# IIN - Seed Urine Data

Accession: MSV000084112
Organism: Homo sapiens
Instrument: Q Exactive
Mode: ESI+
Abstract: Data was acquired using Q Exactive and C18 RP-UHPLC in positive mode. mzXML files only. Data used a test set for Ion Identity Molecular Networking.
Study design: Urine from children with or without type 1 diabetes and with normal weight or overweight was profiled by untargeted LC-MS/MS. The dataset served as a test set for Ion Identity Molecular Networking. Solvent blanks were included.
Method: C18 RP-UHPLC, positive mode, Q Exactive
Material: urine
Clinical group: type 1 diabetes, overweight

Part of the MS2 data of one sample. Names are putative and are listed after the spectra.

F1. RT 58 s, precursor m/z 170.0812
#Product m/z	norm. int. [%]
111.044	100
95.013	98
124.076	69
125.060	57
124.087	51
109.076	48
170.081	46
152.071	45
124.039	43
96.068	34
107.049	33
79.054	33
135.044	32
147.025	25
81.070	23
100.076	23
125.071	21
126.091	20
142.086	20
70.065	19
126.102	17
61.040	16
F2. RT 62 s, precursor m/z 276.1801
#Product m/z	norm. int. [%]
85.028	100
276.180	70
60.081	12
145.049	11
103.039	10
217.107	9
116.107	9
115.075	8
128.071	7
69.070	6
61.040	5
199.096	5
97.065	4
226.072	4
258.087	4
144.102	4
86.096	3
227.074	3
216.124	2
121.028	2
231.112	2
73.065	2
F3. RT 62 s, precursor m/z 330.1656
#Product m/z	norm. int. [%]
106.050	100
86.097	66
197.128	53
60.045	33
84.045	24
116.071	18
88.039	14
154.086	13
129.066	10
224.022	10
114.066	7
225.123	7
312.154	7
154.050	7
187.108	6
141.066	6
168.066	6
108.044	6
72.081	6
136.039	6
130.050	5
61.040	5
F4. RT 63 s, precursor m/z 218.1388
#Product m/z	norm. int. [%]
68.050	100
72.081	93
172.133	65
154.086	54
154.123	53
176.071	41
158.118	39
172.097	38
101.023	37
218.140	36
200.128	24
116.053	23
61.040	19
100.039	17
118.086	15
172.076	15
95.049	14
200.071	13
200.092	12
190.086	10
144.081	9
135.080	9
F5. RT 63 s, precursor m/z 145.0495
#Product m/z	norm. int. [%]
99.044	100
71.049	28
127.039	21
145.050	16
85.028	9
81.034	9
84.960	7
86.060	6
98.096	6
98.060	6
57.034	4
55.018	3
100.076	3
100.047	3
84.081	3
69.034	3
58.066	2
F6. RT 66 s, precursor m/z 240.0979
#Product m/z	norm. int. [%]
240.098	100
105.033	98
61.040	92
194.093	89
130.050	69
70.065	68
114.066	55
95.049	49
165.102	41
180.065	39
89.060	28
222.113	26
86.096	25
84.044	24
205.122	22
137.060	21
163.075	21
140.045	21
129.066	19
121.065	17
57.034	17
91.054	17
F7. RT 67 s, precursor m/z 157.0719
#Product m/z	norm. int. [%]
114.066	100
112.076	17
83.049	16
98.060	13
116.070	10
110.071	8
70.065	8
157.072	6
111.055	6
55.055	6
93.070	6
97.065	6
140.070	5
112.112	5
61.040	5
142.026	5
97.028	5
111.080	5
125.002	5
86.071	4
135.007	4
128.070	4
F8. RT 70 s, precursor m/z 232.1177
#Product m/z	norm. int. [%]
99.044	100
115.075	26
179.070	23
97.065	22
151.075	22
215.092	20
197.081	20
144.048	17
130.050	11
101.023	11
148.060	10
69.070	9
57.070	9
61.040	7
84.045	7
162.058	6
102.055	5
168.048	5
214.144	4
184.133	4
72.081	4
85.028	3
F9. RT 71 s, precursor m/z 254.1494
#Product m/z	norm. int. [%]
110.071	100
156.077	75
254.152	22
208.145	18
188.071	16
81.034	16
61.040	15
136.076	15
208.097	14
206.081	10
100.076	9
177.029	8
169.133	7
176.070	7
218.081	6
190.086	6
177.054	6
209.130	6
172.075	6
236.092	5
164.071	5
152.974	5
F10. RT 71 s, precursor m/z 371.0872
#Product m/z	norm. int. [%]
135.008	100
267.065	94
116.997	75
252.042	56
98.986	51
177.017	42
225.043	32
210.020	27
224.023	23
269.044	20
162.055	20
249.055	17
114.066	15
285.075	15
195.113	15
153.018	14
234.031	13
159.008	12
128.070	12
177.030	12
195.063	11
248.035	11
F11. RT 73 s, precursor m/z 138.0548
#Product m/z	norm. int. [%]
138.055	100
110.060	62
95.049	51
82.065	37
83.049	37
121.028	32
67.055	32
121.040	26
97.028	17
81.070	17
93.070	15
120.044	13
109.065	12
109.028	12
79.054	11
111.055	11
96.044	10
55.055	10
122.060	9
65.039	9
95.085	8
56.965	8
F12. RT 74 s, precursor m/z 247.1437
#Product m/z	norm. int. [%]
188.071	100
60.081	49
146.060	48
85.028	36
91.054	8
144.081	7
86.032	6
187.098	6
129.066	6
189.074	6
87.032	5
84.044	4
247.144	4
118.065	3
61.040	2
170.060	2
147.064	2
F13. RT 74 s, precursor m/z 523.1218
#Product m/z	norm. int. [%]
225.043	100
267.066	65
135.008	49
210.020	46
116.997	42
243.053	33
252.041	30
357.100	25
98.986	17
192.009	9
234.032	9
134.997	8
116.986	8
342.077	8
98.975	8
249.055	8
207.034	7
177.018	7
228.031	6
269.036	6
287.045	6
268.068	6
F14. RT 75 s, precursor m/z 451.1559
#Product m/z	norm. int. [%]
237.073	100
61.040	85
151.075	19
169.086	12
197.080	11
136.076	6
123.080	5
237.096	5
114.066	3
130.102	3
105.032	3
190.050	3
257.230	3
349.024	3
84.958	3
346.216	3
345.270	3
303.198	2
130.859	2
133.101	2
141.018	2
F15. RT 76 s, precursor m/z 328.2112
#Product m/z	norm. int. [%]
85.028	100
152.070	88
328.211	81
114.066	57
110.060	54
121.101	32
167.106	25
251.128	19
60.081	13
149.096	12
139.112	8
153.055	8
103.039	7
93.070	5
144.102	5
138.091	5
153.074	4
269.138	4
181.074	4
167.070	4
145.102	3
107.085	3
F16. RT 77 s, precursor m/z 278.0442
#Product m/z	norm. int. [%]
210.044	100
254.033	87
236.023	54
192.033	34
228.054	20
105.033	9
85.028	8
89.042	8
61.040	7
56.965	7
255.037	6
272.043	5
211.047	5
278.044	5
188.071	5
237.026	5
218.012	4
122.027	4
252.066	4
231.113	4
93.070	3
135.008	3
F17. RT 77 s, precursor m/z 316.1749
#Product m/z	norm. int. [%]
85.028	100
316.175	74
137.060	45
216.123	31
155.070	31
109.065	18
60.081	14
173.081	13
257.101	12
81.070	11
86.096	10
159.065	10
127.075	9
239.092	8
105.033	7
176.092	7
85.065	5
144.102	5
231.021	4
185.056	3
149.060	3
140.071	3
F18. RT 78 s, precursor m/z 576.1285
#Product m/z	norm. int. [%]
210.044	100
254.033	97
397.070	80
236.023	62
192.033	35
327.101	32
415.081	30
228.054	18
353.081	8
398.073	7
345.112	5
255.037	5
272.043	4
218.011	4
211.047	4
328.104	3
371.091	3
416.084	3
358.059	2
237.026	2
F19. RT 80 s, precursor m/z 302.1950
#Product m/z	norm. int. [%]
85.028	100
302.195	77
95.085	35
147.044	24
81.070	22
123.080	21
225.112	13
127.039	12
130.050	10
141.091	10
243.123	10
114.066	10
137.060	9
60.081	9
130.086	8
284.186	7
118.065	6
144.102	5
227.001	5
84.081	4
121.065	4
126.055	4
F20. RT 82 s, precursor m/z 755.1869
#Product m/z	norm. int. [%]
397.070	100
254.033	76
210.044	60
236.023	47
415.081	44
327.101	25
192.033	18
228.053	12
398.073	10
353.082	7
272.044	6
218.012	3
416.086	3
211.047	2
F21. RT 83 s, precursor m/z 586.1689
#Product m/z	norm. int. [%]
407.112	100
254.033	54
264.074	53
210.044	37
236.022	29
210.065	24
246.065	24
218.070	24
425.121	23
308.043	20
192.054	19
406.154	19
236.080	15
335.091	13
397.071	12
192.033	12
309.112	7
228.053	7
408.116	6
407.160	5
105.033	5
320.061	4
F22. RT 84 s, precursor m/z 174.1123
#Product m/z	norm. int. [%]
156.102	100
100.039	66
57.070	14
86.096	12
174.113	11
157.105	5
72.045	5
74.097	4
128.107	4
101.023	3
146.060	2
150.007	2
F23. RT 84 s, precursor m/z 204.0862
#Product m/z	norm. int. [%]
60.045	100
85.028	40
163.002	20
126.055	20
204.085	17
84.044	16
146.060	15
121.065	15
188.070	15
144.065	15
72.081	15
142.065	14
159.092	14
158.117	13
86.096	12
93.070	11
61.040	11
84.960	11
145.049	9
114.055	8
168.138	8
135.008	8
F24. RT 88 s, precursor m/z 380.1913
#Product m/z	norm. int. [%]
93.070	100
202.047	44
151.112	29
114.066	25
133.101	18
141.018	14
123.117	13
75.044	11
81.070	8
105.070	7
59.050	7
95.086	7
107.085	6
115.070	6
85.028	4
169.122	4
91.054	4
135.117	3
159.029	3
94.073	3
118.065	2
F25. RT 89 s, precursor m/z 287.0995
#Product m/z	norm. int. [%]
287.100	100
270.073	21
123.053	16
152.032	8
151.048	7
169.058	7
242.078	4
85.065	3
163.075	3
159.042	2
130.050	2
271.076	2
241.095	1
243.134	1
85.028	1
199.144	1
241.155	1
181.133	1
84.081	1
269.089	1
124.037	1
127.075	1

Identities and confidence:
F1 (170.0812): Ion C8H12NO3+, likely [M+H]+ of C8H11NO3; structure open.
Peak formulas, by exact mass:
  70.065 C4H8N+ (C4H4O3 lost)
  79.054 C6H7+ (C2H5NO3 lost)
  81.070 C6H9+ (C2H3NO3 lost)
  95.013 C5H3O2+ (C3H9NO lost)
  100.076 C5H10NO+ (C3H2O2 lost)
  107.049 C7H7O+ (CH5NO2 lost)
  111.044 C6H7O2+ (C2H5NO lost)
  124.039 C6H6NO2+ (C2H6O lost)
  124.076 C7H10NO+ (CH2O2 lost)
  125.060 C7H9O2+ (CH3NO lost)
  126.091 C7H12NO+ (CO2 lost)
  135.044 C8H7O2+ (H2O + NH3 lost)
  142.086 C7H12NO2+ (CO lost)
  152.071 C8H10NO2+ (H2O lost)
  170.081 C8H12NO3+ (precursor)
F2 (276.1801): Lipid: CAR 6:0;O (C13H25NO5, [M+H]+).
Peak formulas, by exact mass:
  60.081 C3H10N+
  69.070 C5H9+
  85.028 C4H5O2+ (C9H21NO3 lost)
  103.039 C4H7O3+ (C9H19NO2 lost)
  115.075 C6H11O2+ (C7H15NO3 lost)
  116.107 C6H14NO+ (C7H12O4 lost)
  128.071 C6H10NO2+ (C7H16O3 lost)
  145.049 C6H9O4+ (C7H17NO lost)
  199.096 C10H15O4+ (C3H11NO lost)
  217.107 C10H17O5+ (C3H9N lost)
  276.180 C13H26NO5+ (precursor)
F3 (330.1656): Ion formula C14H24N3O6+; adduct and structure open. (p = 0.97).
Peak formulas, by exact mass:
  60.045 C2H6NO+
  72.081 C4H10N+
  84.045 C4H6NO+
  86.097 C5H12N+
  88.039 C3H6NO2+
  106.050 C3H8NO3+
  108.044 C6H6NO+
  114.066 C4H8N3O+
  116.071 C5H10NO2+
  129.066 C5H9N2O2+
  130.050 C5H8NO3+
  136.039 C7H6NO2+ (C7H18N2O4 lost)
  141.066 C6H9N2O2+ (C8H15NO4 lost)
  154.050 C7H8NO3+ (C7H16N2O3 lost)
  154.086 C8H12NO2+ (C6H12N2O4 lost)
  168.066 C8H10NO3+ (C6H14N2O3 lost)
  187.108 C8H15N2O3+ (C6H9NO3 lost)
  197.128 C10H17N2O2+ (C4H7NO4 lost)
  225.123 C11H17N2O3+ (C3H7NO3 lost)
  312.154 C14H22N3O5+ (H2O lost)
F4 (218.1388): Ion formula C10H20NO4+; adduct and structure open. (p = 1.00).
Peak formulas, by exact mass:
  68.050 C4H6N+ (C6H14O4 lost)
  72.081 C4H10N+ (C6H10O4 lost)
  95.049 C6H7O+ (C4H13NO3 lost)
  100.039 C4H6NO2+ (C6H14O2 lost)
  101.023 C4H5O3+ (C6H15NO lost)
  118.086 C5H12NO2+ (C5H8O2 lost)
  135.080 C9H11O+ (CH9NO3 lost)
  154.086 C8H12NO2+ (C2H8O2 lost)
  154.123 C9H16NO+ (CH2O2 + H2O lost)
  158.118 C8H16NO2+ (C2H4O2 lost)
  172.097 C8H14NO3+ (C2H6O lost)
  172.133 C9H18NO2+ (CH2O2 lost)
  200.128 C10H18NO3+ (H2O lost)
  218.140 C10H20NO4+ (precursor)
F5 (145.0495): Ion formula C6H9O4+; adduct and structure open. (p = 1.00).
Peak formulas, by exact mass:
  71.049 C4H7O+ (C2H2O3 lost)
  81.034 C5H5O+ (CH2O2 + H2O lost)
  85.028 C4H5O2+ (C2H4O2 lost)
  99.044 C5H7O2+ (CH2O2 lost)
  127.039 C6H7O3+ (H2O lost)
  145.050 C6H9O4+ (precursor)
F6 (240.0979): Ion formula C10H14N3O4+; adduct and structure open.
Peak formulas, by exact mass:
  57.034 C3H5O+ (C7H9N3O3 lost)
  70.065 C4H8N+ (C6H6N2O4 lost)
  84.044 C4H6NO+ (C6H8N2O3 lost)
  89.060 C4H9O2+ (C6H5N3O2 lost)
  91.054 C7H7+ (C3H7N3O4 lost)
  95.049 C6H7O+ (C4H7N3O3 lost)
  105.033 C7H5O+ (C3H9N3O3 lost)
  114.066 C4H8N3O+ (C6H6O3 lost)
  121.065 C8H9O+ (C2H5N3O3 lost)
  129.066 C5H9N2O2+ (C5H5NO2 lost)
  130.050 C5H8NO3+ (C5H6N2O lost)
  137.060 C8H9O2+ (C2H5N3O2 lost)
  140.045 C5H6N3O2+ (C5H8O2 lost)
  165.102 C9H13N2O+ (CHNO3 lost)
  180.065 C9H10NO3+ (CH4N2O lost)
  194.093 C9H12N3O2+ (CH2O2 lost)
  240.098 C10H14N3O4+ (precursor)
F7 (157.0719): Ion formula C5H9N4O2+; adduct and structure open. (p = 1.00).
Peak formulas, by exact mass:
  70.065 C4H8N+ (CHN3O2 lost)
  86.071 C3H8N3+ (C2HNO2 lost)
  114.066 C4H8N3O+ (HNCO lost)
  157.072 C5H9N4O2+ (precursor)
F8 (232.1177): Ion formula C10H18NO5+; adduct and structure open. (p = 1.00).
Peak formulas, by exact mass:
  57.070 C4H9+ (C6H9NO5 lost)
  69.070 C5H9+ (C5H9NO5 lost)
  97.065 C6H9O+ (C4H9NO4 lost)
  99.044 C5H7O2+ (C5H11NO3 lost)
  101.023 C4H5O3+ (C6H13NO2 lost)
  115.075 C6H11O2+ (C4H7NO3 lost)
  151.075 C9H11O2+ (CH7NO3 lost)
  179.070 C10H11O3+ (2 H2O + NH3 lost)
  197.081 C10H13O4+ (H2O + NH3 lost)
  215.092 C10H15O5+ (NH3 lost)
F9 (254.1494): [M+H]+ of C12H19N3O3; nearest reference CCCCCC(=O)NC(Cc1c[nH]cn1)C(=O)O, or a close isomer.
Peak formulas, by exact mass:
  100.076 C5H10NO+ (C7H10N2O2 lost)
  110.071 C5H8N3+ (C7H12O3 lost)
  136.076 C8H10NO+ (C4H10N2O2 lost)
  156.077 C6H10N3O2+ (C6H10O lost)
  169.133 C9H17N2O+ (C3H3NO2 lost)
  208.097 C11H14NO3+ (CH6N2 lost)
  208.145 C11H18N3O+ (CH2O2 lost)
  254.152 C12H20N3O3+ (precursor)
F10 (371.0872): Unknown.
F11 (138.0548): Ion formula C7H8NO2+; adduct and structure open.
Peak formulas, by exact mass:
  55.055 C4H7+ (C3HNO2 lost)
  65.039 C5H5+ (C2H3NO2 lost)
  67.055 C5H7+ (C2HNO2 lost)
  79.054 C6H7+ (CHNO2 lost)
  82.065 C5H8N+ (C2O2 lost)
  83.049 C5H7O+ (C2HNO lost)
  95.049 C6H7O+ (HNCO lost)
  96.044 C5H6NO+ (C2H2O lost)
  97.028 C5H5O2+ (C2H3N lost)
  109.028 C6H5O2+ (CH3N lost)
  110.060 C6H8NO+ (CO lost)
  120.044 C7H6NO+ (H2O lost)
  121.028 C7H5O2+ (NH3 lost)
  138.055 C7H8NO2+ (precursor)
F12 (247.1437): Level 3: C14H18N2O2 | [M+H]+ | Hypaphorine or isomer | C[N+](C)(C)C(Cc1c[nH]c2ccccc12)C(=O)[O-]. Compound class: Organic acids and derivatives / Carboxylic acids and derivatives.
Peak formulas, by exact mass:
  60.081 C3H10N+ (C11H9NO2 lost)
  118.065 C8H8N+ (C6H11NO2 lost)
  144.081 C10H10N+ (C4H9NO2 lost)
  146.060 C9H8NO+ (C5H11NO lost)
  170.060 C11H8NO+ (C3H11NO lost)
  188.071 C11H10NO2+ (C3H9N lost)
  247.144 C14H19N2O2+ (precursor)
F13 (523.1218): Not annotated.
F14 (451.1559): Unassigned.
F15 (328.2112): acylcarnitine; CAR 10:2;O; C17H29NO5; [M+H]+.
Peak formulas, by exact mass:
  60.081 C3H10N+
  85.028 C4H5O2+
  93.070 C7H9+
  103.039 C4H7O3+
  110.060 C6H8NO+
  121.101 C9H13+
  138.091 C8H12NO+ (C9H18O4 lost)
  139.112 C9H15O+ (C8H15NO4 lost)
  144.102 C7H14NO2+ (C10H16O3 lost)
  149.096 C10H13O+ (C7H17NO4 lost)
  152.070 C8H10NO2+ (C9H20O3 lost)
  153.055 C8H9O3+ (C9H21NO2 lost)
  167.106 C10H15O2+ (C7H15NO3 lost)
  251.128 C14H19O4+ (C3H11NO lost)
  328.211 C17H30NO5+ (precursor)
F16 (278.0442): No annotation.
F17 (316.1749): [M+H]+ of CAR 8:2;O2, C15H25NO6 (rule-based lipid annotation). Only the carbons, unsaturation and extra oxygens of the chain are known.
Peak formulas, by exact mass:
  60.081 C3H10N+
  81.070 C6H9+
  85.028 C4H5O2+
  85.065 C5H9O+
  86.096 C5H12N+
  105.033 C7H5O+
  109.065 C7H9O+
  127.075 C7H11O2+ (C8H15NO4 lost)
  137.060 C8H9O2+ (C7H17NO4 lost)
  144.102 C7H14NO2+ (C8H12O4 lost)
  155.070 C8H11O3+ (C7H15NO3 lost)
  159.065 C7H11O4+ (C8H15NO2 lost)
  173.081 C8H13O4+ (C7H13NO2 lost)
  176.092 C7H14NO4+ (C8H12O2 lost)
  216.123 C10H18NO4+ (C5H8O2 lost)
  239.092 C12H15O5+ (C3H11NO lost)
  257.101 C12H17O6+ (C3H9N lost)
  316.175 C15H26NO6+ (precursor)
F18 (576.1285): Unknown.
F19 (302.1950): CAR 8:1;O, C15H27NO5, [M+H]+; acylcarnitine by its class-specific fragments.
Peak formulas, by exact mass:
  60.081 C3H10N+
  81.070 C6H9+
  84.081 C5H10N+
  85.028 C4H5O2+
  95.085 C7H11+
  118.065 C8H8N+ (C7H20O5 lost)
  121.065 C8H9O+ (C7H19NO4 lost)
  123.080 C8H11O+ (C7H17NO4 lost)
  127.039 C6H7O3+ (C9H21NO2 lost)
  130.050 C5H8NO3+ (C10H20O2 lost)
  130.086 C6H12NO2+ (C9H16O3 lost)
  137.060 C8H9O2+ (C7H19NO3 lost)
  141.091 C8H13O2+ (C7H15NO3 lost)
  144.102 C7H14NO2+ (C8H14O3 lost)
  147.044 C9H7O2+ (C6H21NO3 lost)
  225.112 C12H17O4+ (C3H11NO lost)
  243.123 C12H19O5+ (C3H9N lost)
  284.186 C15H26NO4+ (H2O lost)
  302.195 C15H28NO5+ (precursor)
F20 (755.1869): No annotation.
F21 (586.1689): No confident match or formula.
F22 (174.1123): Ion C8H16NO3+, likely [M+H]+ of C8H15NO3; structure open. (p = 0.99).
Peak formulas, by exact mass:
  57.070 C4H9+ (C4H7NO3 lost)
  72.045 C3H6NO+ (C5H10O2 lost)
  74.097 C4H12N+ (C4H4O3 lost)
  86.096 C5H12N+ (C3H4O3 lost)
  100.039 C4H6NO2+ (C4H10O lost)
  156.102 C8H14NO2+ (H2O lost)
  174.113 C8H16NO3+ (precursor)
Possible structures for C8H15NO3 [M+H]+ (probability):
  4-(butylamino)-4-oxobutanoic acid, CCCCNC(=O)CCC(=O)O, p=0.10
  not listed, p=0.90
F23 (204.0862): Ion formula C8H14NO5+; adduct and structure open. (p = 0.97).
Peak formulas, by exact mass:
  60.045 C2H6NO+ (C6H8O4 lost)
  72.081 C4H10N+ (C4H4O5 lost)
  84.044 C4H6NO+ (C4H8O4 lost)
  85.028 C4H5O2+ (C4H9NO3 lost)
  86.096 C5H12N+ (C3H2O5 lost)
  93.070 C7H9+ (CH5NO5 lost)
  114.055 C5H8NO2+ (C3H6O3 lost)
  126.055 C6H8NO2+ (C2H6O3 lost)
  144.065 C6H10NO3+ (C2H4O2 lost)
  145.049 C6H9O4+ (C2H5NO lost)
  204.085 C8H14NO5+ (precursor)
Possible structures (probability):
  CC1=NC2C(O1)OC(CO)C(O)C2O as [M+H]+, p=0.15
  N-Acetyl-glucopyranosylamine, CC(=O)NC1OC(CO)C(O)C(O)C1O as [M+H-H2O]+, p=0.05
  not listed, p=0.80
F24 (380.1913): Ion C16H30NO9+, likely [M+NH4]+ of C16H26O9; structure open.
Peak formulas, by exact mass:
  59.050 C3H7O+
  75.044 C3H7O2+
  81.070 C6H9+
  93.070 C7H9+
  95.086 C7H11+
  105.070 C8H9+
  107.085 C8H11+
  123.117 C9H15+
  133.101 C10H13+
  141.018 C6H5O4+
  151.112 C10H15O+
  202.047 C8H10O6+•
F25 (287.0995): Level 3: C13H16N2O4 | [M+Na]+ | Phenylacetylglutamine or isomer | C(CC(N)=O)C(NC(=O)Cc1ccccc1)C(=O)O.
Peak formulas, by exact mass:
  123.053 C4H8N2NaO+ (C9H8O3 lost)
  151.048 C5H8N2NaO2+ (C8H8O2 lost)
  152.032 C5H7NNaO3+ (C8H9NO lost)
  169.058 C5H10N2NaO3+ (C8H6O lost)
  270.073 C13H13NNaO4+ (NH3 lost)
  287.100 C13H16N2NaO4+ (precursor)
